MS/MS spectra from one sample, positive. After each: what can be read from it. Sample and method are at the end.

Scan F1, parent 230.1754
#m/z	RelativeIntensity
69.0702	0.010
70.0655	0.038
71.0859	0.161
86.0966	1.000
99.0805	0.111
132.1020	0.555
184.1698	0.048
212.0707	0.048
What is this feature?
Ion C12H24NO3+, likely [M+H]+ of C12H23NO3; structure open. (p = 0.98). RT = 262 s.
Peaks:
71.0859: C5H11+ (C7H13NO3 lost)
86.0966: C5H12N+ (C7H12O3 lost)
99.0805: C6H11O+ (C6H13NO2 lost)
132.1020: C6H14NO2+ (C6H10O lost)
184.1698: C11H22NO+ (CH2O2 lost)

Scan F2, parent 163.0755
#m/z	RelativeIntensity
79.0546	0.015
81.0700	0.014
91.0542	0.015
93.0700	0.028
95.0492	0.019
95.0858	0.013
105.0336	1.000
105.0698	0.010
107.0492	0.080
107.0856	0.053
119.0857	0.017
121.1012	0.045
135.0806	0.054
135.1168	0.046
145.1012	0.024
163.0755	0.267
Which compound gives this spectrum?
Composition C10H11O2+; not identified further. (p = 1.00). RT = 260 s.
Peaks:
105.0336: C7H5O+ (C3H6O lost)
107.0492: C7H7O+ (C3H4O lost)
107.0856: C8H11+ (C2O2 lost)
135.0806: C9H11O+ (CO lost)
163.0755: C10H11O2+ precursor

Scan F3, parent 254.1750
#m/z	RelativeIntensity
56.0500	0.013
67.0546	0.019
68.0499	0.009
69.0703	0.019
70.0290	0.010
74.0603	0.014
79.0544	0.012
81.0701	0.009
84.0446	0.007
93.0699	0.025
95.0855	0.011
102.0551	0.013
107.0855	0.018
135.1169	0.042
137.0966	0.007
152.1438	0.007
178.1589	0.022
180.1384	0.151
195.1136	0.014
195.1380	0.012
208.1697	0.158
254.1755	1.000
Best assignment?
Composition C14H24NO3+; not identified further. (p = 0.97). RT = 252 s.
Peaks:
56.0500: C3H6N+ (C11H18O3 lost)
67.0546: C5H7+ (C9H17NO3 lost)
68.0499: C4H6N+ (C10H18O3 lost)
69.0703: C5H9+ (C9H15NO3 lost)
70.0290: C3H4NO+ (C11H20O2 lost)
74.0603: C3H8NO+ (C11H16O2 lost)
79.0544: C6H7+ (C8H17NO3 lost)
81.0701: C6H9+ (C8H15NO3 lost)
84.0446: C4H6NO+ (C10H18O2 lost)
93.0699: C7H9+ (C7H15NO3 lost)
95.0855: C7H11+ (C7H13NO3 lost)
102.0551: C4H8NO2+ (C10H16O lost)
107.0855: C8H11+ (C6H13NO3 lost)
135.1169: C10H15+ (C4H9NO3 lost)
137.0966: C9H13O+ (C5H11NO2 lost)
152.1438: C10H18N+ (C4H6O3 lost)
178.1589: C12H20N+ (C2H4O3 lost)
180.1384: C11H18NO+ (C3H6O2 lost)
195.1380: C12H19O2+ (C2H5NO lost)
208.1697: C13H22NO+ (CH2O2 lost)
254.1755: C14H24NO3+ precursor

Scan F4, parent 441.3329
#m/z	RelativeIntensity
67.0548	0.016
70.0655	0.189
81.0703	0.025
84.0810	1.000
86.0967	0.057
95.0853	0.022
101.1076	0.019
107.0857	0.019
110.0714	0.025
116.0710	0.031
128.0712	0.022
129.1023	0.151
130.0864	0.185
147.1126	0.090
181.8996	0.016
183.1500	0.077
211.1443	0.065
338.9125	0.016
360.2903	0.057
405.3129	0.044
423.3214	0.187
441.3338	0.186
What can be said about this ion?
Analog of FA 16:1 amide of lysine; mass difference +58.0055, +C2H2O2. (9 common, 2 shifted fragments) Likely C24H44N2O5, observed as [M+H]+. The scaffold is a hypothesis. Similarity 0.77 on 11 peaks. RT = 254 s.
Peaks:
67.0548: C5H7+
81.0703: C6H9+
84.0810: C5H10N+
95.0853: C7H11+
101.1076: C5H13N2+
107.0857: C8H11+
129.1023: C6H13N2O+
130.0864: C6H12NO2+
147.1126: C6H15N2O2+
423.3214: C24H43N2O4+ (H2O lost)
441.3338: C24H45N2O5+ precursor

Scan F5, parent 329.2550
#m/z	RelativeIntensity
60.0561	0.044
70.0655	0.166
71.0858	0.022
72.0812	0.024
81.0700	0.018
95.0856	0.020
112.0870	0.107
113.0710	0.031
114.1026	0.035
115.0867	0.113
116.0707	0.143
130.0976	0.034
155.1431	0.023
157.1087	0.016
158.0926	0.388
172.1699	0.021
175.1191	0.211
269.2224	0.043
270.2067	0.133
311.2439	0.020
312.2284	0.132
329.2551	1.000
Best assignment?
Putatively C10:0 N-Acyl Arginine (C16H32N4O3, [M+H]+): CCCCCCCCCC(=O)NC(CCCN=C(N)N)C(=O)O. RT = 253 s.
Peaks:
70.0655: C4H8N+
71.0858: C5H11+ from *CCCCC
72.0812: C4H10N+
81.0700: C6H9+
95.0856: C7H11+
112.0870: C5H10N3+
113.0710: C5H9N2O+
114.1026: C5H12N3+
115.0867: C5H11N2O+
116.0707: C5H10NO2+
130.0976: C5H12N3O+ (C11H21NO2 lost)
155.1431: C10H19O+ from *C(=O)CCCCCCCCC
157.1087: C6H13N4O+ (C10H20O2 lost)
158.0926: C6H12N3O2+ from *C(CCCN=C(N)N)C(=O)O
172.1699: C10H22NO+ from *NC(=O)CCCCCCCCC
175.1191: C6H15N4O2+ from *NC(CCCN=C(N)N)C(=O)O
269.2224: C15H29N2O2+ (CH4N2O lost)
270.2067: C15H28NO3+ from *CCCC(NC(=O)CCCCCCCCC)C(=O)O
311.2439: C16H31N4O2+ (H2O lost)
312.2284: C16H30N3O3+ (NH3 lost)
329.2551: C16H33N4O3+ precursor

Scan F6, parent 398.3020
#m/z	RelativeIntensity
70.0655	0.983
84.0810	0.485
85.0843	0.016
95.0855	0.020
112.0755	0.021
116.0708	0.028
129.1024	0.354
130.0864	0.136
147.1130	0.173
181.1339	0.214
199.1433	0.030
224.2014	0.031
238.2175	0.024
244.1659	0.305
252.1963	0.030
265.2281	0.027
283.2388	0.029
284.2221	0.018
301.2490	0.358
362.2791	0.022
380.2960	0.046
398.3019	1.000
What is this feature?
Ion C21H40N3O4+, likely [M+H]+ of C21H39N3O4; structure open. Class: Carboxylic acids and derivatives. (p = 0.99). RT = 260 s.
Peaks:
70.0655: C4H8N+
84.0810: C5H10N+
129.1024: C6H13N2O+
130.0864: C6H12NO2+
147.1130: C6H15N2O2+
181.1339: C10H17N2O+
244.1659: C11H22N3O3+ (C10H18O lost)
301.2490: C16H33N2O3+ (C5H7NO lost)
398.3019: C21H40N3O4+ precursor

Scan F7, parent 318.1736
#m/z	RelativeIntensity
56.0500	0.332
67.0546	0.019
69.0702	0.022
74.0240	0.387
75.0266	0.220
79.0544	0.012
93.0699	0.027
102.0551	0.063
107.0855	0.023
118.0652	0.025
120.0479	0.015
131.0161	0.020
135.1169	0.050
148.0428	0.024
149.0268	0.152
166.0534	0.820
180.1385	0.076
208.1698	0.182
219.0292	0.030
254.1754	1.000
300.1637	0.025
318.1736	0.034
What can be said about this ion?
Ion C15H28NO4S+, likely [M+H]+ of C15H27NO4S; structure open. (p = 0.82). RT = 253 s.
Peaks:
56.0500: C3H6N+
74.0240: C2H4NO2+
75.0266: C3H7S+
102.0551: C4H8NO2+
135.1169: C10H15+ (C5H13NO4S lost)
149.0268: C5H9O3S+ (C10H19NO lost)
166.0534: C5H12NO3S+ (C10H16O lost)
180.1385: C11H18NO+ (C4H10O3S lost)
208.1698: C13H22NO+ (C2H6O3S lost)
254.1754: C14H24NO3+ (CH4OS lost)
318.1736: C15H28NO4S+ precursor

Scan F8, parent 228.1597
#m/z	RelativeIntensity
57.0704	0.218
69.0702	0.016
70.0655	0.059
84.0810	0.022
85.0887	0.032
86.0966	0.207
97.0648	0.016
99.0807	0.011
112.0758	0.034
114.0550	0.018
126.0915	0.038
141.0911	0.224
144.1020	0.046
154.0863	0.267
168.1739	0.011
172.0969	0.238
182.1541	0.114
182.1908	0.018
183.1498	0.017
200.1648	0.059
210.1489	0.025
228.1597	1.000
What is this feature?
Composition C12H22NO3+; not identified further. (p = 0.99). RT = 257 s.
Peaks:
57.0704: C4H9+ (C8H13NO3 lost)
69.0702: C5H9+ (C7H13NO3 lost)
70.0655: C4H8N+ (C8H14O3 lost)
84.0810: C5H10N+ (C7H12O3 lost)
86.0966: C5H12N+ (C7H10O3 lost)
97.0648: C6H9O+ (C6H13NO2 lost)
99.0807: C6H11O+ (C6H11NO2 lost)
112.0758: C6H10NO+ (C6H12O2 lost)
114.0550: C5H8NO2+ (C7H14O lost)
126.0915: C7H12NO+ (C5H10O2 lost)
141.0911: C8H13O2+ (C4H9NO lost)
144.1020: C7H14NO2+ (C5H8O lost)
154.0863: C8H12NO2+ (C4H10O lost)
172.0969: C8H14NO3+ (C4H8 lost)
182.1541: C11H20NO+ (CH2O2 lost)
200.1648: C11H22NO2+ (CO lost)
210.1489: C12H20NO2+ (H2O lost)
228.1597: C12H22NO3+ precursor

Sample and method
Organism listed for the study: Bacteria
Instrument: Q Exactive
Study design: Cheese-associated bacterial cultures were grown under different levels of iron limitation, with and without added iron, and extracted with methanol to look for siderophores. Cultures of two isolates and a CCA medium series are compared across dilution levels of the medium.
Strain: JB182
Study: Cheese culture extracts 20190516
